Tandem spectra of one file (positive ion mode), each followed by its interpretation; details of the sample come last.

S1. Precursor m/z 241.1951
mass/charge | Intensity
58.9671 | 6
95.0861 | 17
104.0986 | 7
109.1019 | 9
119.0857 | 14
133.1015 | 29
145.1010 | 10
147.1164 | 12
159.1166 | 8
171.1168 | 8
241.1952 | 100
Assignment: Ion formula C18H25+; adduct and structure open. Elutes at 332 s.

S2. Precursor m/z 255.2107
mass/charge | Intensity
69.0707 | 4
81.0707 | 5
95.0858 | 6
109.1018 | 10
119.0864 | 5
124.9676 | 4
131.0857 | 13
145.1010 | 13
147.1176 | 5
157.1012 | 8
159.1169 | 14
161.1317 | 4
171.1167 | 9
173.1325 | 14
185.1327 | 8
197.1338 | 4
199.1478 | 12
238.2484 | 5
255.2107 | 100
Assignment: Ion formula C19H27+; adduct and structure open. Elutes at 335 s.

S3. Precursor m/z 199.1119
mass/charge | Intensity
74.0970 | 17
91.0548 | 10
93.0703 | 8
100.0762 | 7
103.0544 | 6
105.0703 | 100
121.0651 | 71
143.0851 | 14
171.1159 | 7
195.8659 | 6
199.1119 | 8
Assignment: Ion formula C14H15O+; adduct and structure open. Elutes at 331 s.

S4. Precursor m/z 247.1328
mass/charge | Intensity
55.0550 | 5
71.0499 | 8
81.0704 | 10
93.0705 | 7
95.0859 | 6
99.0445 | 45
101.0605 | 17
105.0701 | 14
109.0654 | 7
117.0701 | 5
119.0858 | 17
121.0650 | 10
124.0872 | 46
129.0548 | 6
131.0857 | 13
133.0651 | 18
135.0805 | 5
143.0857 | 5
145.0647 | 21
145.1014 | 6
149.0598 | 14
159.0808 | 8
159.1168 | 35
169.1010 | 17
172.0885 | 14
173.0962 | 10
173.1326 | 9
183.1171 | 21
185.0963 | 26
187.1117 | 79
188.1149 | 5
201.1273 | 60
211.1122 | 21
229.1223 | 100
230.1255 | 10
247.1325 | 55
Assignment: Ion formula C15H19O3+; adduct and structure open. Elutes at 335 s.

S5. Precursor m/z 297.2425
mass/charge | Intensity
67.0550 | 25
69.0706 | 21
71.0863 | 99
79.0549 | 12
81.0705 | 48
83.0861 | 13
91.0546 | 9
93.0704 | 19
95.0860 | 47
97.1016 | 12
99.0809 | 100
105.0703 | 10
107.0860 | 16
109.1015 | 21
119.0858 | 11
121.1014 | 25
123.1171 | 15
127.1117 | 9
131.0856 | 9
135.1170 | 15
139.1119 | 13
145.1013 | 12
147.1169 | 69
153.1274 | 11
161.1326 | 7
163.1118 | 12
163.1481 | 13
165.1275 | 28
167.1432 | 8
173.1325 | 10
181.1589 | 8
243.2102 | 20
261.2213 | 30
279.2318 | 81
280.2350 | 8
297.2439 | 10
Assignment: Ion formula C18H33O3+; adduct and structure open. Elutes at 337 s.

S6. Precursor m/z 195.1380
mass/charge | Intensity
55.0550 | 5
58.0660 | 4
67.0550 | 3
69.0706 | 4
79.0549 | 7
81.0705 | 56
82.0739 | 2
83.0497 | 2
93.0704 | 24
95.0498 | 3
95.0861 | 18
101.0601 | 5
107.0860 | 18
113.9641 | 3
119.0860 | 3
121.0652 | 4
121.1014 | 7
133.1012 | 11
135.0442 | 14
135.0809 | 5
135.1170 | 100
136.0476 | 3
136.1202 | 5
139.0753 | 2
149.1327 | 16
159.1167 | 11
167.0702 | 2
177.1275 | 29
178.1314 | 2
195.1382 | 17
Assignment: Ion formula C12H19O2+; adduct and structure open. Elutes at 343 s.

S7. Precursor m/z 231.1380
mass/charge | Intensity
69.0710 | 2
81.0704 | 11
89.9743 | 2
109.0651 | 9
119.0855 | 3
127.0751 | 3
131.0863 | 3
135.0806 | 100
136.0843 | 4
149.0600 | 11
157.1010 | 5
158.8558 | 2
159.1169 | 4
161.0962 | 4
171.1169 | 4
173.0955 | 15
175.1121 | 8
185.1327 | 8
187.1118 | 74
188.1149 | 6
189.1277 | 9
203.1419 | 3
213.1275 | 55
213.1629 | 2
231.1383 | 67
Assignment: Ion formula C15H19O2+; adduct and structure open. Elutes at 331 s.

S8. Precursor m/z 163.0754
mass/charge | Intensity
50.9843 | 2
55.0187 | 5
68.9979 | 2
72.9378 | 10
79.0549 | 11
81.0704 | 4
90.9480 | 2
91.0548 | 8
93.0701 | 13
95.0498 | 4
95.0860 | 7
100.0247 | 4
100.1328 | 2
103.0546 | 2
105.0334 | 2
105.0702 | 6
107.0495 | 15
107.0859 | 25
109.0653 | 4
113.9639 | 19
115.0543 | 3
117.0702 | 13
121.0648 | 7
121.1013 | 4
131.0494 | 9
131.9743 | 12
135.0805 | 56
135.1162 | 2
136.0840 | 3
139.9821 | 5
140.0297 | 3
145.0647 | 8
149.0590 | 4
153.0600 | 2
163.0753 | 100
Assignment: Ion formula C10H11O2+; adduct and structure open. Elutes at 335 s.

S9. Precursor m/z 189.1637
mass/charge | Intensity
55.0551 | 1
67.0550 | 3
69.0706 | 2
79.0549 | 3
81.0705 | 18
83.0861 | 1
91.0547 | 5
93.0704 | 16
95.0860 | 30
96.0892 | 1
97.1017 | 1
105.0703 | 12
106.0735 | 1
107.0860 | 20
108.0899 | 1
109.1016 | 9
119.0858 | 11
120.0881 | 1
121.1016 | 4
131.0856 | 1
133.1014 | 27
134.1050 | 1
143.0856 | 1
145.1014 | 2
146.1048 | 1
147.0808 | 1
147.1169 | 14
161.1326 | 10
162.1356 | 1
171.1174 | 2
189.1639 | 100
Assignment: Ion formula C14H21+; adduct and structure open. Elutes at 344 s.

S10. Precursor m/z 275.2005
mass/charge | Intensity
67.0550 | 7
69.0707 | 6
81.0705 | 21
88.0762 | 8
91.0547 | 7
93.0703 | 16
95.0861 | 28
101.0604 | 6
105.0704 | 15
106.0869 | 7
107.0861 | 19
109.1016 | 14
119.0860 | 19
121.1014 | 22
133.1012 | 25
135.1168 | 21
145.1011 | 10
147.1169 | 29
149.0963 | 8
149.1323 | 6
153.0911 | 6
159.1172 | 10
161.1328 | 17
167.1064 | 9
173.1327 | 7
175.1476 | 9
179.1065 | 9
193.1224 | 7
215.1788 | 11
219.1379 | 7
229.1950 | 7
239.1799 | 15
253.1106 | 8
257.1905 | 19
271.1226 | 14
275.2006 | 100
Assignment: Ion formula C18H27O2+; adduct and structure open. Elutes at 343 s.

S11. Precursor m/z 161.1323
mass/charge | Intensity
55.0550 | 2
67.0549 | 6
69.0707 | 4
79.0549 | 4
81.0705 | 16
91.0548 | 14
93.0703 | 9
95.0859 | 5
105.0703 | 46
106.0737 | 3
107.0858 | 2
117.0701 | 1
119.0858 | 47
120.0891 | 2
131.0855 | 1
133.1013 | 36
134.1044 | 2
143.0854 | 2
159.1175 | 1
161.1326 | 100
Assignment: Ion formula C12H17+; adduct and structure open. Elutes at 344 s.

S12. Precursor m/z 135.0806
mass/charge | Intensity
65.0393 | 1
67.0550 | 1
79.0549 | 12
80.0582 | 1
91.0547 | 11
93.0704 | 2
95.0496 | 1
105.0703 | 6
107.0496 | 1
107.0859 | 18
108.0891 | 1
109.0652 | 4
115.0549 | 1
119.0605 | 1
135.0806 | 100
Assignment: Ion formula C9H11O+; adduct and structure open. Elutes at 330 s.

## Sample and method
Source: Rattus norvegicus
Instrument: Q Exactive
Treatment: prebiotic diet (GOS and polydextrose)
Material: feces
Method: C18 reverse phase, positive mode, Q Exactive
Latitude and longitude as deposited: 42.06 N, 87.67 W
Time: time point 2
Strain: Sprague Dawley
Extract: methanol-water methanol-water (1:1)
Title: ONR Primary - Stool and Plasma
